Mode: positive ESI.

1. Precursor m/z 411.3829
393.3727=0.41 C26H49O2+ loss of H2O; 357.3516=0.23 C26H45+ loss of 3 H2O; 351.3623=0.41 C24H47O+ loss of C2H4O2; 335.3307=0.22 C23H43O+ loss of C3H8O2; 317.3198=0.50 C23H41+ loss of C3H10O3; 303.3044=0.22; 289.2886=0.21; 169.1220=0.22 C10H17O2+; 155.1066=0.62 C9H15O2+; 127.1116=0.37 C8H15O+; 123.1168=0.42 C9H15+; 121.1012=0.32 C9H13+; 113.0960=0.24 C7H13O+; 111.0804=0.24 C7H11O+; 109.1012=0.65 C8H13+; 107.0854=0.25 C8H11+; 99.0804=0.33 C6H11O+; 97.1012=0.27 C7H13+; 95.0854=1.00 C7H11+; 85.1012=0.39 C6H13+; 83.0856=0.25 C6H11+; 81.0700=0.26 C6H9+
Call: Composition C26H51O3+; not identified further. Retention 462 s.

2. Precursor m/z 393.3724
393.3713=0.26 C26H49O2+ (precursor); 357.3510=0.18 C26H45+ loss of 2 H2O; 351.3623=0.40 C24H47O+ loss of C2H2O; 335.3308=0.21 C23H43O+ loss of C3H6O; 317.3201=0.36 C23H41+ loss of C3H8O2; 303.3040=0.16 C22H39+ loss of C4H10O2; 155.1065=0.31 C9H15O2+; 135.1167=0.17 C10H15+; 127.1114=0.18 C8H15O+; 123.1168=0.35 C9H15+; 121.1011=0.34 C9H13+; 113.0961=0.18 C7H13O+; 111.1167=0.20 C8H15+; 111.0804=0.22 C7H11O+; 109.1012=0.73 C8H13+; 107.0856=0.32 C8H11+; 99.0805=0.35 C6H11O+; 97.1011=0.31 C7H13+; 95.0855=1.00 C7H11+; 85.1012=0.36 C6H13+; 83.0857=0.29 C6H11+; 81.0700=0.42 C6H9+
Call: Composition C26H49O2+; not identified further. Co-elutes with scan 1, which gives this ion as a fragment: possibly formed in the source. Retention 462 s.

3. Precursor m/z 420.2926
420.2929=0.36 C25H42NO2S+ (precursor); 388.2667=1.00 C24H38NOS+ loss of CH4O; 370.2563=0.38 C24H36NS+ loss of CH6O2; 360.2710=0.08 C23H38NS+ loss of C2H4O2; 166.0683=0.07 C9H12NS+; 152.0528=0.20 C8H10NS+; 126.0371=0.05 C6H8NS+; 109.1012=0.04 C8H13+; 95.0855=0.13 C7H11+; 81.0700=0.11 C6H9+
Call: Formula C25H41NO2S ([M+H]+), rings plus double bonds: 6. No structure assigned. Retention 462 s.

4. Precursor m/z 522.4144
504.4044=1.00 C31H54NO4+ loss of H2O; 486.3941=0.18 C31H52NO3+ loss of 2 H2O; 468.3825=0.31 C31H50NO2+ loss of 3 H2O; 317.3199=0.29 C23H41+; 303.3044=0.17 C22H39+; 280.1537=0.16 C15H22NO4+; 266.1382=0.22 C14H20NO4+; 220.1334=0.22 C13H18NO2+; 206.1175=0.38 C12H16NO2+; 184.0966=0.28 C9H14NO3+; 172.0604=0.21 C7H10NO4+; 170.0811=0.46 C8H12NO3+; 158.0447=0.25 C6H8NO4+; 128.0706=0.24 C6H10NO2+; 123.1166=0.19 C9H15+; 121.1012=0.23 C9H13+; 114.0549=0.43 C5H8NO2+; 109.1012=0.22 C8H13+; 97.1011=0.15 C7H13+; 95.0855=0.32 C7H11+; 85.1013=0.16 C6H13+; 81.0700=0.16 C6H9+
Call: Likely formula C31H55NO5 ([M+H]+, ion C31H56NO5+). Retention 468 s.

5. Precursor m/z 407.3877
407.3883=0.39 C27H51O2+ (precursor); 371.3662=0.26 C27H47+ loss of 2 H2O; 365.3772=0.56 C25H49O+ loss of C2H2O; 349.3466=0.35 C24H45O+ loss of C3H6O; 331.3355=0.58 C24H43+ loss of C3H8O2; 155.1065=0.52 C9H15O2+; 137.1323=0.18 C10H17+; 135.1165=0.18 C10H15+; 123.1168=0.43 C9H15+; 121.1011=0.30 C9H13+; 113.0959=0.18 C7H13O+; 111.1169=0.17 C8H15+; 111.0803=0.31 C7H11O+; 109.1011=0.64 C8H13+; 107.0855=0.23 C8H11+; 99.0805=0.30 C6H11O+; 97.1012=0.32 C7H13+; 95.0855=1.00 C7H11+; 93.0699=0.16 C7H9+; 85.1012=0.45 C6H13+; 83.0857=0.26 C6H11+; 81.0699=0.28 C6H9+
Call: Best ion formula, uncertain: C27H51O2+. Retention 468 s.

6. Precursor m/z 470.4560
407.3882=1.00 C27H51O2+ loss of C2H9NO; 389.3794=0.16 C27H49O+ loss of C2H11NO2; 371.3668=0.27 C27H47+ loss of C2H13NO3; 365.3786=0.23 C25H49O+ loss of C4H11NO2; 349.3458=0.25; 331.3358=0.37; 259.1231=0.08; 169.1221=0.11 C10H17O2+; 155.1065=0.59 C9H15O2+; 137.0966=0.13 C9H13O+; 123.1166=0.23 C9H15+; 121.1012=0.12 C9H13+; 113.0961=0.13 C7H13O+; 111.1170=0.08 C8H15+; 111.0804=0.09 C7H11O+; 109.1012=0.25 C8H13+; 99.0805=0.09 C6H11O+; 97.1014=0.09 C7H13+; 95.0855=0.54 C7H11+; 85.1012=0.16 C6H13+; 83.0857=0.11 C6H11+; 81.0699=0.14 C6H9+
Call: Likely formula C29H56O3 ([M+NH4]+, ion C29H60NO3+). Retention 469 s.

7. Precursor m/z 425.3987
407.3889=0.24 C27H51O2+ loss of H2O; 365.3783=0.63 C25H49O+ loss of C2H4O2; 335.3311=0.56 C23H43O+ loss of C4H10O2; 317.3204=0.64; 169.1224=0.76 C10H17O2+; 163.1481=0.17 C12H19+; 137.1325=0.37 C10H17+; 135.1166=0.29 C10H15+; 127.1117=1.00 C8H15O+; 123.1169=0.45 C9H15+; 121.1012=0.29 C9H13+; 113.0960=0.16 C7H13O+; 111.1167=0.20 C8H15+; 111.0807=0.28 C7H11O+; 109.1012=0.88 C8H13+; 107.0853=0.34 C8H11+; 99.0804=0.49 C6H11O+; 97.1012=0.38 C7H13+; 95.0855=0.74 C7H11+; 85.1013=0.34 C6H13+; 83.0856=0.36 C6H11+; 81.0701=0.38 C6H9+
Call: Likely formula C27H52O3 ([M+H]+, ion C27H53O3+). Retention 472 s.

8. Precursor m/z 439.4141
421.4057=0.18 C28H53O2+ loss of H2O; 379.3930=0.56 C26H51O+ loss of C2H4O2; 349.3463=0.58 C24H45O+ loss of C4H10O2; 331.3358=0.66; 169.1222=0.88 C10H17O2+; 163.1481=0.19 C12H19+; 151.1116=0.17 C10H15O+; 137.1323=0.20 C10H17+; 135.1166=0.17 C10H15+; 127.1117=0.71 C8H15O+; 123.1167=0.40 C9H15+; 121.1013=0.21 C9H13+; 111.1168=0.20 C8H15+; 111.0804=0.54 C7H11O+; 109.1012=1.00 C8H13+; 107.0856=0.22 C8H11+; 99.0803=0.39 C6H11O+; 97.1012=0.38 C7H13+; 95.0855=0.65 C7H11+; 85.1013=0.39 C6H13+; 83.0856=0.33 C6H11+; 81.0700=0.35 C6H9+
Call: Composition C28H55O3+; not identified further. Retention 475 s.

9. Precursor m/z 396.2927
396.2927=0.22 C23H42NO2S+ (precursor); 364.2667=1.00 C22H38NOS+ loss of CH4O; 346.2560=0.14 C22H36NS+ loss of CH6O2; 336.2714=0.15 C21H38NS+ loss of C2H4O2; 152.0528=0.07 C8H10NS+
Call: Likely formula C23H41NO2S ([M+H]+, ion C23H42NO2S+). Retention 477 s.

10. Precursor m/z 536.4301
518.4206=1.00 C32H56NO4+ loss of H2O; 500.4094=0.16 C32H54NO3+ loss of 2 H2O; 482.3995=0.31 C32H52NO2+ loss of 3 H2O; 331.3355=0.26 C24H43+; 317.3205=0.14 C23H41+; 280.1535=0.15 C15H22NO4+; 266.1382=0.23 C14H20NO4+; 220.1331=0.20 C13H18NO2+; 206.1176=0.36 C12H16NO2+; 184.0968=0.33 C9H14NO3+; 172.0604=0.27 C7H10NO4+; 170.0812=0.35 C8H12NO3+; 158.0450=0.21 C6H8NO4+; 128.0706=0.28 C6H10NO2+; 123.1168=0.14 C9H15+; 121.1012=0.14 C9H13+; 114.0550=0.31 C5H8NO2+; 109.1012=0.23 C8H13+; 107.0856=0.12 C8H11+; 95.0856=0.26 C7H11+; 85.1013=0.12 C6H13+; 81.0700=0.12 C6H9+
Call: Likely formula C32H57NO5 ([M+H]+, ion C32H58NO5+). Retention 479 s.

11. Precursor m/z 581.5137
299.2576=1.00 C18H35O3+; 281.2469=0.11 C18H33O2+; 263.2367=0.18 C18H31O+; 253.2524=0.07 C17H33O+; 245.2262=0.19 C18H29+; 175.1480=0.04 C13H19+; 163.1483=0.04 C12H19+; 147.1171=0.05 C11H15+; 141.1273=0.23 C9H17O+; 133.1010=0.09 C10H13+; 125.1325=0.04 C9H17+; 123.1169=0.14 C9H15+; 121.1015=0.05 C9H13+; 119.0856=0.05 C9H11+; 111.1169=0.10 C8H15+; 109.1013=0.11 C8H13+; 107.0854=0.06 C8H11+; 97.1012=0.19 C7H13+; 95.0855=0.13 C7H11+; 83.0856=0.16 C6H11+; 81.0700=0.18 C6H9+; 79.0544=0.04 C6H7+
Call: Best ion formula, uncertain: C36H69O5+. This ion alone may not settle the call. Retention 486 s.

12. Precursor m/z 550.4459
532.4352=1.00 C33H58NO4+ loss of H2O; 514.4236=0.15 C33H56NO3+ loss of 2 H2O; 496.4144=0.27 C33H54NO2+ loss of 3 H2O; 331.3348=0.35 C24H43+; 280.1541=0.35 C15H22NO4+; 238.1438=0.10 C13H20NO3+; 220.1329=0.45 C13H18NO2+; 184.0965=0.66 C9H14NO3+; 182.0787=0.19; 172.0603=0.50 C7H10NO4+; 166.0863=0.09 C9H12NO2+; 135.1167=0.11 C10H15+; 128.0704=0.59 C6H10NO2+; 123.1166=0.15 C9H15+; 121.1010=0.15 C9H13+; 109.1011=0.20 C8H13+; 107.0850=0.10 C8H11+; 97.1012=0.12 C7H13+; 95.0854=0.24 C7H11+; 85.1011=0.13 C6H13+; 83.0856=0.11 C6H11+; 81.0699=0.14 C6H9+
Call: Likely formula C33H59NO5 ([M+H]+, ion C33H60NO5+). Retention 494 s.

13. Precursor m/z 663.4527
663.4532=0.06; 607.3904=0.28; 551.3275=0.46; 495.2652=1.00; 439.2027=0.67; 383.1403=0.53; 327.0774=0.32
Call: No annotation. Retention 516 s.

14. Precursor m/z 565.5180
529.4954=0.16 C36H65O2+ loss of 2 H2O; 310.3106=0.13; 282.2784=0.25; 265.2522=1.00 C18H33O+; 247.2419=0.52 C18H31+; 177.1634=0.14 C13H21+; 163.1480=0.20 C12H19+; 149.1324=0.30 C11H17+; 139.1118=0.13 C9H15O+; 135.1167=0.43 C10H15+; 123.1168=0.13 C9H15+; 121.1011=0.36 C9H13+; 111.1167=0.14 C8H15+; 111.0803=0.13 C7H11O+; 109.1011=0.27 C8H13+; 107.0853=0.18 C8H11+; 97.1011=0.38 C7H13+; 95.0854=0.46 C7H11+; 93.0699=0.15 C7H9+; 85.1012=0.17 C6H13+; 83.0856=0.38 C6H11+; 81.0700=0.41 C6H9+
Call: Composition C36H69O4+; not identified further. Likely class: Fatty Acyls. Retention 568 s.

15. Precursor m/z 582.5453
537.5350=0.17; 529.4970=0.20 C36H65O2+ loss of 2 H2O + NH3; 299.3051=0.19; 283.2627=0.22 C18H35O2+; 282.2786=0.77 C18H36NO+; 281.2943=0.27; 265.2522=1.00 C18H33O+; 247.2417=0.39 C18H31+; 177.1634=0.11 C13H21+; 163.1485=0.11 C12H19+; 149.1324=0.19 C11H17+; 139.1121=0.09 C9H15O+; 135.1167=0.24 C10H15+; 121.1010=0.22 C9H13+; 111.1168=0.12 C8H15+; 109.1010=0.19 C8H13+; 97.1012=0.24 C7H13+; 95.0855=0.27 C7H11+; 93.0698=0.10 C7H9+; 85.1012=0.12 C6H13+; 83.0856=0.18 C6H11+; 81.0700=0.25 C6H9+
Call: Composition C36H72NO4+; not identified further. Likely class: Fatty Acyls. Retention 568 s.

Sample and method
Organism: Homo sapiens
Mass spectrometer: Q Exactive
Study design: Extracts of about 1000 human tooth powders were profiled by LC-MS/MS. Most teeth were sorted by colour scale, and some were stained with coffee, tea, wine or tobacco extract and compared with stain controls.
Clinical group: no disease reported
Method: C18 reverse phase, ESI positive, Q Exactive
Extract: methanol-water (1:1)
Material: tooth powder
Data set: phase2 1000 teeth
